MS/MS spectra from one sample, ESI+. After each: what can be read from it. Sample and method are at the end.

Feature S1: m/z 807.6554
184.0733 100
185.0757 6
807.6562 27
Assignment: The ion is C44H92N2O8P+. Confidence 1.00. Retention time: 9.5 min.
Assigned peaks: 184.0733: C5H15NO4P+; 807.6562: C44H92N2O8P+ precursor

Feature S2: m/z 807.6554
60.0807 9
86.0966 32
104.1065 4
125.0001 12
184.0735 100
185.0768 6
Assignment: The ion is C44H92N2O8P+. Confidence 1.00. Retention time: 9.6 min.
Assigned peaks: 60.0807: C3H10N+; 86.0966: C5H12N+; 104.1065: C5H14NO+; 125.0001: C2H6O4P+; 184.0735: C5H15NO4P+

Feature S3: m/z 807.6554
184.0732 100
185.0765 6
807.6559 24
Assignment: The ion is C44H92N2O8P+. Confidence 1.00. Retention time: 9.3 min.
Assigned peaks: 184.0732: C5H15NO4P+; 807.6559: C44H92N2O8P+ precursor

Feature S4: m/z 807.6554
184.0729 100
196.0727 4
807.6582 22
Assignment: The ion is C44H92N2O8P+. Confidence 1.00. Retention time: 9.7 min.
Assigned peaks: 184.0729: C5H15NO4P+; 807.6582: C44H92N2O8P+ precursor

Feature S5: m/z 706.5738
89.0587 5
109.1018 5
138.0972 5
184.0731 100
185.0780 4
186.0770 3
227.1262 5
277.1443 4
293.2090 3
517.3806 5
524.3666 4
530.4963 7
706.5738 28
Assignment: [M+H]+ of PC O-31:0, C39H80NO7P (rule-based lipid annotation). Retention time: 9.7 min.
Assigned peaks: 109.1018: C8H13+; 184.0731: C5H15NO4P+; 227.1262: C12H19O4+; 706.5738: C39H81NO7P+ precursor

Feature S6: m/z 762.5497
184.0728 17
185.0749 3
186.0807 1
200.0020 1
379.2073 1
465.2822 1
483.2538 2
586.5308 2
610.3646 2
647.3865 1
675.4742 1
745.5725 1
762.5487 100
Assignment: No confident match or formula. Retention time: 9.7 min.

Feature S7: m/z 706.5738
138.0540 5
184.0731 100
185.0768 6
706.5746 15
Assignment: ether phosphatidylcholine; PC O-31:0; C39H80NO7P; [M+H]+. Retention time: 9.6 min.
Assigned peaks: 138.0540: C7H8NO2+; 184.0731: C5H15NO4P+; 706.5746: C39H81NO7P+ precursor

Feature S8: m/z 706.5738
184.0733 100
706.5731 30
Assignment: [M+H]+ of PC O-31:0, C39H80NO7P (rule-based lipid annotation). Retention time: 9.4 min.
Assigned peaks: 184.0733: C5H15NO4P+; 706.5731: C39H81NO7P+ precursor

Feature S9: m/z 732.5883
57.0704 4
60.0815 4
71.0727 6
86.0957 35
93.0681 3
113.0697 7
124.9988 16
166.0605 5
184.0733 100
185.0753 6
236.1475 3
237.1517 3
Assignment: [M+H]+ of PC O-33:1, C41H82NO7P (rule-based lipid annotation). Retention time: 9.5 min.
Assigned peaks: 57.0704: C4H9+; 86.0957: C5H12N+; 124.9988: C2H6O4P+; 184.0733: C5H15NO4P+

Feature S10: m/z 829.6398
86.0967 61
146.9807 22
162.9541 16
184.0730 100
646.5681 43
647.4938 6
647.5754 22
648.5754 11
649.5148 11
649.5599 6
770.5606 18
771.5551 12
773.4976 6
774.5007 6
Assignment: The ion is C44H91N2NaO8P+. Confidence 0.96. Retention time: 9.3 min.
Assigned peaks: 86.0967: C5H12N+; 146.9807: C2H5NaO4P+; 647.4938: C34H73NaO7P+; 770.5606: C41H82NNaO8P+; 771.5551: C40H81N2NaO8P+

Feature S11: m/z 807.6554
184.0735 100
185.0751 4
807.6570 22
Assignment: The ion is C44H92N2O8P+. Class: Glycerophospholipids. Confidence 1.00. Retention time: 9.5 min.
Assigned peaks: 184.0735: C5H15NO4P+; 807.6570: C44H92N2O8P+ precursor

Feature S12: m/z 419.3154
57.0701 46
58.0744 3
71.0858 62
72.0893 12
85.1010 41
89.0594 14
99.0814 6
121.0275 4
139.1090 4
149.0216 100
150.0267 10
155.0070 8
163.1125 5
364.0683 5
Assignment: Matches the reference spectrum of Diisononyl phthalate. Formula C26H42O4, ion [M+H]+, structure CC(C)CCCCCCOC(=O)c1ccccc1C(=O)OCCCCCCC(C)C. Ambiguous: Maxacalcitol (C=C1C(=CC=C2CCCC3(C)C2CCC3C(C)OCCC(C)(C)O)CC(O)CC1O) fits too. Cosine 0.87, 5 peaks. Retention time: 9.4 min.
Assigned peaks: 57.0701: C4H9+; 71.0858: C5H11+; 85.1010: C6H13+; 121.0275: C7H5O2+

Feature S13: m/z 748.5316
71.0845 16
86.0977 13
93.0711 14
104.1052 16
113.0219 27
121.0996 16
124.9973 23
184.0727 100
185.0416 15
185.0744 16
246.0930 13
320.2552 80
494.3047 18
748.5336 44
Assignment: Level 4: C43H75NO7P+. Retention time: 9.1 min.
Assigned peaks: 71.0845: C5H11+; 184.0727: C5H15NO4P+; 748.5336: C43H75NO7P+ precursor

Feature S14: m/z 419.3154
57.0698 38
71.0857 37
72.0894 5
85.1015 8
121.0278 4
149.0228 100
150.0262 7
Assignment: Diisononyl phthalate, C26H42O4, [M+H]+, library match (level 2). SMILES CC(C)CCCCCCOC(=O)c1ccccc1C(=O)OCCCCCCC(C)C A positional isomer or stereoisomer could give the same spectrum. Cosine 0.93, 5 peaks. Retention time: 9.7 min.
Assigned peaks: 57.0698: C4H9+; 71.0857: C5H11+; 85.1015: C6H13+; 121.0278: C7H5O2+; 149.0228: C8H5O3+

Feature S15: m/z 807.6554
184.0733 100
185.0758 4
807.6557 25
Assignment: The ion is C44H92N2O8P+. Confidence 1.00. Retention time: 9.5 min.
Assigned peaks: 184.0733: C5H15NO4P+; 807.6557: C44H92N2O8P+ precursor

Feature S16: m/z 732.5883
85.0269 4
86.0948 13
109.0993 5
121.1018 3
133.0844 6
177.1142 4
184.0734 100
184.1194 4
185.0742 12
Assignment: ether phosphatidylcholine; PC O-33:1; C41H82NO7P; [M+H]+. Retention time: 9.7 min.
Assigned peaks: 184.0734: C5H15NO4P+

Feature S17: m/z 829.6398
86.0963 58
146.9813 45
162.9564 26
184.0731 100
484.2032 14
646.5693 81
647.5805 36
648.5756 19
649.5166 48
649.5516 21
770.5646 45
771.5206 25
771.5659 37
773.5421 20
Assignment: The ion is C44H91N2NaO8P+. Confidence 0.96. Retention time: 9.5 min.
Assigned peaks: 86.0963: C5H12N+; 146.9813: C2H5NaO4P+; 770.5646: C41H82NNaO8P+

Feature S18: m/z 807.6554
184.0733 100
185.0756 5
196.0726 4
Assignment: The ion is C44H92N2O8P+. Confidence 1.00. Retention time: 8.9 min.
Assigned peaks: 184.0733: C5H15NO4P+

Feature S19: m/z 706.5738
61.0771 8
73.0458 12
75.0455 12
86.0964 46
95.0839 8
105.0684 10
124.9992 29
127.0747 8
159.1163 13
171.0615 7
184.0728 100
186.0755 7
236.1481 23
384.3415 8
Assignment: [M+H]+ of PC O-31:0, C39H80NO7P (rule-based lipid annotation). Retention time: 9.7 min.
Assigned peaks: 86.0964: C5H12N+; 124.9992: C2H6O4P+; 127.0747: C7H11O2+; 159.1163: C12H15+; 184.0728: C5H15NO4P+

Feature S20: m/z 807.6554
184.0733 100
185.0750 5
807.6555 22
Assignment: The ion is C44H92N2O8P+. Confidence 1.00. Retention time: 9.3 min.
Assigned peaks: 184.0733: C5H15NO4P+; 807.6555: C44H92N2O8P+ precursor

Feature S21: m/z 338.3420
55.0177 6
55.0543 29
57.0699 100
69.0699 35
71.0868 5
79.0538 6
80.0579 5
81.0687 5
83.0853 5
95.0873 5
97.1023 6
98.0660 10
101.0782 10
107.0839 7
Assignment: The ion is C22H44NO+. Confidence 1.00. Retention time: 8.8 min.
Assigned peaks: 55.0177: C3H3O+; 55.0543: C4H7+; 57.0699: C4H9+; 69.0699: C5H9+; 79.0538: C6H7+; 81.0687: C6H9+; 83.0853: C6H11+

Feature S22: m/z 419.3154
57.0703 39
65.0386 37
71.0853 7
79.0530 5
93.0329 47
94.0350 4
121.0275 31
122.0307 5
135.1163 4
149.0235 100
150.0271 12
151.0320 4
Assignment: C26H42O4, seen as [M+H]+. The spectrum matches Diisononyl phthalate, CC(C)CCCCCCOC(=O)c1ccccc1C(=O)OCCCCCCC(C)C (MSI level 2). Isomers are not excluded. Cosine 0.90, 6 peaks. Retention time: 9.8 min.
Assigned peaks: 57.0703: C4H9+; 65.0386: C5H5+; 71.0853: C5H11+; 93.0329: C6H5O+; 121.0275: C7H5O2+; 149.0235: C8H5O3+

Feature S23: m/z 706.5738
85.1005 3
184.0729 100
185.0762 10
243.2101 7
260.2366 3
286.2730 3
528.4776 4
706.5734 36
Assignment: Level 3: PC O-31:0 | C39H80NO7P | [M+H]+. Retention time: 9.3 min.
Assigned peaks: 184.0729: C5H15NO4P+; 243.2101: C18H27+; 706.5734: C39H81NO7P+ precursor

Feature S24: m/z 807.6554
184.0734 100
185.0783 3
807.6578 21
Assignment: The ion is C44H92N2O8P+. Confidence 1.00. Retention time: 9.6 min.
Assigned peaks: 184.0734: C5H15NO4P+; 807.6578: C44H92N2O8P+ precursor

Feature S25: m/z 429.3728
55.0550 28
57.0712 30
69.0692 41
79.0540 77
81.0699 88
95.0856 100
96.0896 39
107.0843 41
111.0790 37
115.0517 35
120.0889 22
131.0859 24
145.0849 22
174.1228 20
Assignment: The ion is C29H49O2+. Confidence 0.97. Retention time: 9.2 min.
Assigned peaks: 55.0550: C4H7+; 69.0692: C5H9+; 79.0540: C6H7+; 81.0699: C6H9+; 95.0856: C7H11+; 107.0843: C8H11+; 131.0859: C10H11+

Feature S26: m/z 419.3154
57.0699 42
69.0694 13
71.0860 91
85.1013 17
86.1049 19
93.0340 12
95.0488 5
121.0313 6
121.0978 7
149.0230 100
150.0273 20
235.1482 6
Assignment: Tentative: Diisononyl phthalate (C26H42O4, [M+H]+), CC(C)CCCCCCOC(=O)c1ccccc1C(=O)OCCCCCCC(C)C, or a close isomer. Alternative with the same formula: Maxacalcitol (C=C1C(=CC=C2CCCC3(C)C2CCC3C(C)OCCC(C)(C)O)CC(O)CC1O). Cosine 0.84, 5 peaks. Retention time: 9.5 min.
Assigned peaks: 57.0699: C4H9+; 71.0860: C5H11+; 85.1013: C6H13+; 149.0230: C8H5O3+

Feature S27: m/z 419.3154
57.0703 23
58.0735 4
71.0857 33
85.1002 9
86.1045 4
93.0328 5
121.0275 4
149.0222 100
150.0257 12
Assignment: [M+H]+, C26H42O4, C(CCCOC(=O)c1ccccc1C(=O)OCCCCCCC(C)C)CCC(C)C, Diisononyl phthalate [level 2] The spectrum does not separate it from Maxacalcitol (C=C1C(=CC=C2CCCC3(C)C2CCC3C(C)OCCC(C)(C)O)CC(O)CC1O). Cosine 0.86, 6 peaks. Retention time: 9.8 min.
Assigned peaks: 57.0703: C4H9+; 71.0857: C5H11+; 85.1002: C6H13+; 93.0328: C6H5O+; 121.0275: C7H5O2+; 149.0222: C8H5O3+

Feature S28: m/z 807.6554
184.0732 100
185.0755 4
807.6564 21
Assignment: The ion is C44H92N2O8P+. Confidence 1.00. Retention time: 9.2 min.
Assigned peaks: 184.0732: C5H15NO4P+; 807.6564: C44H92N2O8P+ precursor

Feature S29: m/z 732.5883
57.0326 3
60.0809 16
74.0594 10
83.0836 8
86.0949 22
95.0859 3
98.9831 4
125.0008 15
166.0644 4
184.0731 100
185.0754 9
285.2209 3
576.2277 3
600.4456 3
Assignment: [M+H]+ of PC O-33:1, C41H82NO7P (rule-based lipid annotation). Only the total of carbons and double bonds is known. Retention time: 9.8 min.
Assigned peaks: 60.0809: C3H10N+; 74.0594: C3H8NO+; 98.9831: H4O4P+; 184.0731: C5H15NO4P+

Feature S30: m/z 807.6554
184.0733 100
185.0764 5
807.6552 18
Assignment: The ion is C44H92N2O8P+. Confidence 1.00. Retention time: 9.8 min.
Assigned peaks: 184.0733: C5H15NO4P+; 807.6552: C44H92N2O8P+ precursor

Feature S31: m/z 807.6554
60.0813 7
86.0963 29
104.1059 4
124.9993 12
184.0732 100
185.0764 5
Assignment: The ion is C44H92N2O8P+. Class: Glycerophospholipids. Confidence 1.00. Retention time: 9.7 min.
Assigned peaks: 60.0813: C3H10N+; 86.0963: C5H12N+; 124.9993: C2H6O4P+; 184.0732: C5H15NO4P+

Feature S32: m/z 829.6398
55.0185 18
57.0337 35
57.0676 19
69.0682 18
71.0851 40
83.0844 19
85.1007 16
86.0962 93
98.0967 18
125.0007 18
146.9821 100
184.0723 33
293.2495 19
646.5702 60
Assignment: The ion is C44H91N2NaO8P+. Another ion of the same compound would help confirm this. Confidence 0.98. Retention time: 9.5 min.
Assigned peaks: 55.0185: C3H3O+; 57.0337: C3H5O+; 71.0851: C5H11+; 83.0844: C6H11+; 85.1007: C6H13+; 86.0962: C5H12N+; 98.0967: C6H12N+; 146.9821: C2H5NaO4P+

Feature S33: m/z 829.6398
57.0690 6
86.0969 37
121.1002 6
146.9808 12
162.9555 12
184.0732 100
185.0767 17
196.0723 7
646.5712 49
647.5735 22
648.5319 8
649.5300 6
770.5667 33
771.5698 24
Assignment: The ion is C44H91N2NaO8P+. Confidence 0.96. Retention time: 9.3 min.
Assigned peaks: 57.0690: C4H9+; 86.0969: C5H12N+; 121.1002: C9H13+; 146.9808: C2H5NaO4P+; 770.5667: C41H82NNaO8P+

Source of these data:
Sample origin: Tunicata
MS platform: 6545 Q-TOF LC/MS
Preparation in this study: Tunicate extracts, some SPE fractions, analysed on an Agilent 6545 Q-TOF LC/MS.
Method: Agilent 6545 Q-TOF LC/MS
Material: tunicate
Project: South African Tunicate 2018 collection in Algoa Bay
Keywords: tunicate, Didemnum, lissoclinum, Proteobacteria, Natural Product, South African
